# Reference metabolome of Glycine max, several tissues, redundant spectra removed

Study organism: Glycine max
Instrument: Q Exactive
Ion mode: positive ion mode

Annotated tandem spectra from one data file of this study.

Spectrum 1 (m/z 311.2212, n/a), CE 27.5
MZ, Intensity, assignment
55.0546, 0.142, C4H7+
57.0337, 0.174, C3H5O+
67.0543, 0.440, C5H7+
69.0699, 0.150, C5H9+
79.0541, 0.451, C6H7+
81.0697, 1.000, C6H9+
91.0540, 0.261, C7H7+
93.0698, 0.478, C7H9+
95.0853, 0.577, C7H11+
105.0697, 0.243, C8H9+
107.0855, 0.227, C8H11+
119.0855, 0.245, C9H11+ loss of C9H20O4
131.0850, 0.160, C10H11+ loss of C8H20O4
275.1997, 0.235, C18H27O2+ loss of 2 H2O
-> Composition C18H31O4+; not identified further. Estimated probability 1.00.
Possible structures for C18H30O4 [M+H]+ (probability): Sterebin A, CC(=O)C=CC1C(C)(O)C(O)C(O)C2C(C)(C)CCCC21C (24%) | something else (76%)

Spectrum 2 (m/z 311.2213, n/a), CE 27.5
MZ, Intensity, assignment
67.0543, 0.963, C5H7+
79.0541, 0.622, C6H7+
81.0697, 1.000, C6H9+
91.0540, 0.444, C7H7+
93.0698, 0.661, C7H9+
95.0854, 0.781, C7H11+
105.0697, 0.573, C8H9+
107.0854, 0.397, C8H11+
119.0853, 0.351, C9H11+ loss of C9H20O4
131.0854, 0.398, C10H11+ loss of C8H20O4
145.1007, 0.253, C11H13+ loss of C7H18O4
147.1166, 0.228, C11H15+ loss of C7H16O4
173.1321, 0.235, 
275.2000, 0.698, C18H27O2+ loss of 2 H2O
-> Composition C18H31O4+; not identified further. Estimated probability 1.00.

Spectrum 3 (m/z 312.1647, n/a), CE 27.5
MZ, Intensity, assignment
57.0337, 0.081, C3H5O+
61.0285, 0.126, C2H5O2+
69.0335, 0.210, C4H5O+
69.0699, 0.115, C5H9+
73.0282, 0.056, C3H5O2+
81.0333, 0.126, C5H5O+
85.0283, 1.000, C4H5O2+
87.0804, 0.167, C5H11O+
97.0282, 0.291, C5H5O2+
109.0281, 0.089, C6H5O2+
115.0753, 0.068, C6H11O2+ loss of C6H15NO6
127.0388, 0.197, C6H7O3+ loss of C6H19NO5
145.0494, 0.219, C6H9O4+ loss of C6H17NO4
163.0601, 0.051, C6H11O5+ loss of C6H15NO3
-> Likely formula C12H22O8 ([M+NH4]+, ion C12H26NO8+). Estimated probability 0.98.

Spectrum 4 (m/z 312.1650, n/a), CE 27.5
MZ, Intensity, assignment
57.0338, 0.074, C3H5O+
61.0286, 0.146, C2H5O2+
69.0335, 0.217, C4H5O+
69.0699, 0.110, C5H9+
81.0334, 0.083, C5H5O+
85.0283, 1.000, C4H5O2+
87.0804, 0.154, C5H11O+
91.0389, 0.052, C3H7O3+
97.0282, 0.247, C5H5O2+
99.0441, 0.052, C5H7O2+
109.0284, 0.098, C6H5O2+
127.0388, 0.178, C6H7O3+ loss of C6H19NO5
145.0495, 0.219, C6H9O4+ loss of C6H17NO4
163.0599, 0.055, C6H11O5+ loss of C6H15NO3
-> Likely formula C12H22O8 ([M+NH4]+, ion C12H26NO8+). Estimated probability 0.96.

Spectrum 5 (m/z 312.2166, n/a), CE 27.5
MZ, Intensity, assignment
55.0545, 0.361, C4H7+
67.0542, 0.290, C5H7+
79.0540, 0.238, C6H7+
81.0697, 0.414, C6H9+
83.0489, 0.208, C5H7O+
83.0854, 0.251, C6H11+
93.0697, 0.424, C7H9+
97.0646, 0.384, C6H9O+
107.0854, 0.454, C8H11+
149.1323, 0.912, C11H17+ loss of C6H13NO4
184.1692, 0.722, C11H22NO+ loss of C6H8O3
266.2106, 1.000, C16H28NO2+ loss of CH2O2
271.0591, 0.340, 
294.2057, 0.784, C17H28NO3+ loss of H2O
-> Composition C17H30NO4+; not identified further. Estimated probability 1.00.

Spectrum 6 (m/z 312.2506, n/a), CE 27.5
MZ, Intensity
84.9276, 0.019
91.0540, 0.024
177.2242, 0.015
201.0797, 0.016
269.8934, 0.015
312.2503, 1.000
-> Unassigned.

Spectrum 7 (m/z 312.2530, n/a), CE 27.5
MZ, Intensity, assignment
67.0542, 0.158, C5H7+
69.0698, 0.225, C5H9+
71.0855, 1.000, C5H11+
81.0698, 0.315, C6H9+
83.0853, 0.196, C6H11+
95.0854, 0.448, C7H11+
99.0802, 0.587, C6H11O+
109.1010, 0.171, C8H13+
121.1010, 0.092, C9H13+ loss of C9H21NO3
133.1006, 0.173, C10H13+ loss of C8H21NO3
214.1797, 0.284, C12H24NO2+ loss of C6H10O
215.1639, 0.393, C12H23O3+ loss of C6H11N
277.2167, 0.088, C18H29O2+ loss of H2O + NH3
312.2518, 0.095, precursor
-> Composition C18H34NO3+; not identified further. Estimated probability 0.97.

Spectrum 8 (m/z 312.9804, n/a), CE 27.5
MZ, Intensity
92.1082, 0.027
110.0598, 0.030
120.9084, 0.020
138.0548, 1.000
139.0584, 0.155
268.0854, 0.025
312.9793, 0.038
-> No annotation.
